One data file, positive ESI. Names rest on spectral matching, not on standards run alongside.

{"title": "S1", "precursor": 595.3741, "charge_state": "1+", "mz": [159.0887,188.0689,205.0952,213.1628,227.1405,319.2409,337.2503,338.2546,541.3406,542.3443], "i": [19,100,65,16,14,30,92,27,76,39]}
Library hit: Trp-CA; C35H50N2O6; [M+H]+; C12C(O)CC3CC(O)CCC3(C)C1CC(O)C1(C)C(C(C)CCC(=O)NC(Cc3c[nH]c4ccccc34)C(=O)O)CCC21. RT 5.5 min.
Fragment ions: 542.3443 C32H48NO6+; 541.3406 C35H45N2O3+; 337.2503 C24H33O+; 319.2409 C24H31+; 227.1405 C16H19O+; 213.1628 C16H21+; 205.0952 C11H13N2O2+ (piece *NC(Cc1c[nH]c2ccccc12)C(=O)O); 188.0689 C11H10NO2+ (piece *C(Cc1c[nH]c2ccccc12)C(=O)O); 159.0887 C10H11N2+ tryptophan immonium

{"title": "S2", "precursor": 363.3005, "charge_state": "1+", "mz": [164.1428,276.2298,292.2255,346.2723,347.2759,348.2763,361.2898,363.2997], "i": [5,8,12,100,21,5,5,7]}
Ion C22H39N2O2+; neutral C22H38N2O2, RDBE 5; structure open. RT 5.0 min.
Fragment ions: 363.2997 precursor; 346.2723 C22H36NO2+; 292.2255 C18H30NO2+; 276.2298 C18H30NO+; 164.1428 C11H18N+

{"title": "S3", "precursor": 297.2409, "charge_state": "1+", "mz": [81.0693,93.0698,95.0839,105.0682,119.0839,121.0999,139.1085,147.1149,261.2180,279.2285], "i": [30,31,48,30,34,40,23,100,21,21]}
Ion C18H33O3+, likely [M+H]+ of C18H32O3; structure open. Estimated probability 0.80. RT 5.9 min.
Fragment ions: 279.2285 C18H31O2+; 261.2180 C18H29O+; 147.1149 C11H15+; 121.0999 C9H13+; 119.0839 C9H11+; 105.0682 C8H9+; 95.0839 C7H11+; 93.0698 C7H9+; 81.0693 C6H9+

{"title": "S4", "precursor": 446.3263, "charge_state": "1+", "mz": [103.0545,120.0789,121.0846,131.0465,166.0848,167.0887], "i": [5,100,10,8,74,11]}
The ion is C27H44NO4+. Class: Carboxylic acids and derivatives. Estimated probability 0.98. RT 6.9 min.
Fragment ions: 166.0848 C9H12NO2+; 131.0465 C9H7O+; 120.0789 C8H10N+; 103.0545 C8H7+

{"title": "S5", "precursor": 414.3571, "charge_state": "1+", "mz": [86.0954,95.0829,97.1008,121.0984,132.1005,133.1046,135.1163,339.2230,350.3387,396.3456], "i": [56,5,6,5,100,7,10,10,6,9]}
The ion is C24H48NO4+. Class: Carboxylic acids and derivatives. Estimated probability 1.00. RT 7.2 min.
Fragment ions: 396.3456 C24H46NO3+; 350.3387 C23H44NO+; 135.1163 C10H15+; 132.1005 C6H14NO2+; 97.1008 C7H13+; 86.0954 C5H12N+

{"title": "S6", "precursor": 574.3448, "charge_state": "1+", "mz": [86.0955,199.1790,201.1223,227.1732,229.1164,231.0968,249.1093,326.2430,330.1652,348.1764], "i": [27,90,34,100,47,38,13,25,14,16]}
Ion C26H48N5O9+, likely [M+H]+ of C26H47N5O9; structure open. Class: Polypeptides. Estimated probability 0.98. RT 2.9 min.
Fragment ions: 330.1652 C14H24N3O6+; 326.2430 C17H32N3O3+; 231.0968 C9H15N2O5+; 229.1164 C10H17N2O4+; 227.1732 C12H23N2O2+; 201.1223 C9H17N2O3+; 199.1790 C11H23N2O+; 86.0955 C5H12N+

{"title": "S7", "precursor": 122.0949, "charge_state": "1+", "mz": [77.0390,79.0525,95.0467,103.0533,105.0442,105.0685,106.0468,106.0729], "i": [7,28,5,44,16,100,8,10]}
The ion is C8H12N+. Possibly formed in the source. Estimated probability 1.00. RT 0.7 min.
Fragment ions: 105.0685 C8H9+; 79.0525 C6H7+; 77.0390 C6H5+

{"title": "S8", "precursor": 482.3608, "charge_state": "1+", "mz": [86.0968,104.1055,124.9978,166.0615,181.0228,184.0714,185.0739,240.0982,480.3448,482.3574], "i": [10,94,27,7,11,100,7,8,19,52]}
C24H52NO6P, seen as [M+H]+: LPC O-16:0. Branching and the place of the chain on the backbone are not determined. Compound class: ether lysophosphatidylcholine. RT 6.6 min.
Fragment ions: 482.3574 precursor; 184.0714 C5H15NO4P+; 166.0615 C5H13NO3P+; 124.9978 C2H6O4P+; 104.1055 C5H14NO+; 86.0968 C5H12N+

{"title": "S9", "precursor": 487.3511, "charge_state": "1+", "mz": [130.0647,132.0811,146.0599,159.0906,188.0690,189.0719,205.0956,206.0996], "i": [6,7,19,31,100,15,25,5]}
Ion C29H47N2O4+, likely [M+H]+ of C29H46N2O4; structure open. Class: Carboxylic acids and derivatives. Estimated probability 1.00. RT 7.1 min.
Fragment ions: 205.0956 C11H13N2O2+; 188.0690 C11H10NO2+; 159.0906 C10H11N2+; 146.0599 C9H8NO+; 130.0647 C9H8N+
Chance of each structure for C29H46N2O4 [M+H]+: CCCCCCC(O)CCCCCCCCCCC(=O)NC(Cc1c[nH]c2ccccc12)C(=O)O (in silico) (9%); CCCCCCCCCC(O)CCCCCCCC(=O)NC(Cc1c[nH]c2ccccc12)C(=O)O (in silico) (6%); CCCCCCCC(O)CCCCCCCCCC(=O)NC(Cc1c[nH]c2ccccc12)C(=O)O (in silico) (5%); not listed (80%)

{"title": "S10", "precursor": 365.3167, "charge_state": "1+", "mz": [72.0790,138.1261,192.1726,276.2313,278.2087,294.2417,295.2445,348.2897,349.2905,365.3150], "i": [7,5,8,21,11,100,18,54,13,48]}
The ion is C22H41N2O2+. Estimated probability 1.00. RT 5.6 min.
Fragment ions: 365.3150 precursor; 294.2417 C18H32NO2+; 278.2087 C17H28NO2+; 276.2313 C18H30NO+; 192.1726 C13H22N+; 138.1261 C9H16N+; 72.0790 C4H10N+

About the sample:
Source: Homo sapiens
MS platform: impact
Treatment: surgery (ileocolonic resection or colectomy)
Clinical group: Crohn's disease
Material: feces
Title: SEED Grants - IBD Fecal
Accession: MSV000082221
